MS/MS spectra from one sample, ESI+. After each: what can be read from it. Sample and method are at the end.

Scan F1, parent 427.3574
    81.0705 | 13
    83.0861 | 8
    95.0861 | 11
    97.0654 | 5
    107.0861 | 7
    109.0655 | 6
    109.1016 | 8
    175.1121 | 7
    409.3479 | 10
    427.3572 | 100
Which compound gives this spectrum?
C29H47O2+; most likely C29H46O2 as [M+H]+. No structure assigned. Class: Steroids and steroid derivatives. Estimated probability 0.74. Observed at 493 s.
Peaks:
  427.3572 precursor
  409.3479 C29H45O+ loss of H2O
  175.1121 C12H15O+
  109.1016 C8H13+
  109.0655 C7H9O+
  107.0861 C8H11+
  97.0654 C6H9O+
  95.0861 C7H11+
  83.0861 C6H11+
  81.0705 C6H9+
Possible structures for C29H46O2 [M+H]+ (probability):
  Stigmast-4-ene-3,6-dione, CCC(CCC(C)C1CCC2C3CC(=O)C4=CC(=O)CCC4(C)C3CCC12C)C(C)C (0.39)
  CCC(CCC(C)C1CCC2(C)C1CCC1C2CC(=O)C2=CC(=O)CCC21C)C(C)C (0.06)
  Stigmast-5-ene-3,7-dione, CCC(CCC(C)C1CCC2C3C(=O)C=C4CC(=O)CCC4(C)C3CCC12C)C(C)C (0.03)
  other (0.52)

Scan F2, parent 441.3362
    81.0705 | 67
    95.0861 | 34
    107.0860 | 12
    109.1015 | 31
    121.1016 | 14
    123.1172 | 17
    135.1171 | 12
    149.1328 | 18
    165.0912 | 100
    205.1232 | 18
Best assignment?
C29H45O3+; most likely C29H44O3 as [M+H]+. No structure assigned. Class: Prenol lipids. Estimated probability 0.80. Observed at 497 s.
Peaks:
  205.1232 C13H17O2+
  165.0912 C10H13O2+
  149.1328 C11H17+
  135.1171 C10H15+
  123.1172 C9H15+
  109.1015 C8H13+
  107.0860 C8H11+
  95.0861 C7H11+
  81.0705 C6H9+
Possible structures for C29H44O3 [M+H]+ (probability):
  Vatiquinone, CC(C)=CCCC(C)=CCCC(C)=CCCC(C)(O)CCC1=C(C)C(=O)C(C)=C(C)C1=O (0.41)
  13'-hydroxy-alpha-tocotrienol, CC(=CCCC(C)=CCCC(C)=CCCC1(C)CCc2c(C)c(O)c(C)c(C)c2O1)CO (0.13)
  CC(C)=CCCC(C)=CCCC(C)=CCCC1(C)CCc2c(CO)c(O)c(C)c(C)c2O1 (0.06)
  other (0.40)

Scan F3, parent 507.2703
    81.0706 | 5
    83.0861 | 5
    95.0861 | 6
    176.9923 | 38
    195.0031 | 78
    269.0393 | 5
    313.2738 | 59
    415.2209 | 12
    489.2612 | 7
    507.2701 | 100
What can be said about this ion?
[M+Na]+ of LPG 16:0, C22H45O9P. Estimated probability 0.93. Observed at 485 s.
Peaks:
  507.2701 precursor
  489.2612 C22H43NaO8P+ loss of H2O
  313.2738 C19H37O3+
  195.0031 C3H9NaO6P+
  176.9923 C3H7NaO5P+
  95.0861 C7H11+
  83.0861 C6H11+
  81.0706 C6H9+

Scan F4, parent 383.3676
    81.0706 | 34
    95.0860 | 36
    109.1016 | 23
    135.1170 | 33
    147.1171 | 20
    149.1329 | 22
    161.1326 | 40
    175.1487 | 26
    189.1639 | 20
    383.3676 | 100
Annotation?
Ion formula C28H47+; adduct and structure open. Class: Steroids and steroid derivatives. Estimated probability 1.00. Observed at 494 s.
Peaks:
  383.3676 precursor
  189.1639 C14H21+
  175.1487 C13H19+
  161.1326 C12H17+
  149.1329 C11H17+
  147.1171 C11H15+
  135.1170 C10H15+
  109.1016 C8H13+
  95.0860 C7H11+
  81.0706 C6H9+
Possible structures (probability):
  Campesterol, CC(C)C(C)CCC(C)C1CCC2C3CC=C4CC(O)CCC4(C)C3CCC12C as [M+H-H2O]+ (0.26)
  6alpha-hydroxycampestanol, CC(C)C(C)CCC(C)C1CCC2C3CC(O)C4CC(O)CCC4(C)C3CCC12C as [M+H-2H2O]+ (0.04)
  other (0.70)

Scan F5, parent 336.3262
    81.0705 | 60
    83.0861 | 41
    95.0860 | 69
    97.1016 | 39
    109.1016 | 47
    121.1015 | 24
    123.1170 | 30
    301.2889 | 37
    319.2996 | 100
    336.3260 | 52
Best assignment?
C22H42NO+; most likely C22H41NO as [M+H]+. No structure assigned. Estimated probability 0.95. Observed at 477 s.
Peaks:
  336.3260 precursor
  319.2996 C22H39O+ loss of NH3
  301.2889 C22H37+ loss of H2O + NH3
  123.1170 C9H15+
  109.1016 C8H13+
  97.1016 C7H13+
  95.0860 C7H11+
  83.0861 C6H11+
  81.0705 C6H9+

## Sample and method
Organism: Mus musculus
Mass spectrometer: Q Exactive
Method: C18 reverse phase, ESI positive, Q Exactive, microflow
Treatment: normal diet (control)
Time: day 0
Health: healthy
Diet phase: returned to normal diet
Material: feces
Extract: methanol-water (4:1)
Data set: 09182020 Mouse diet study microflow
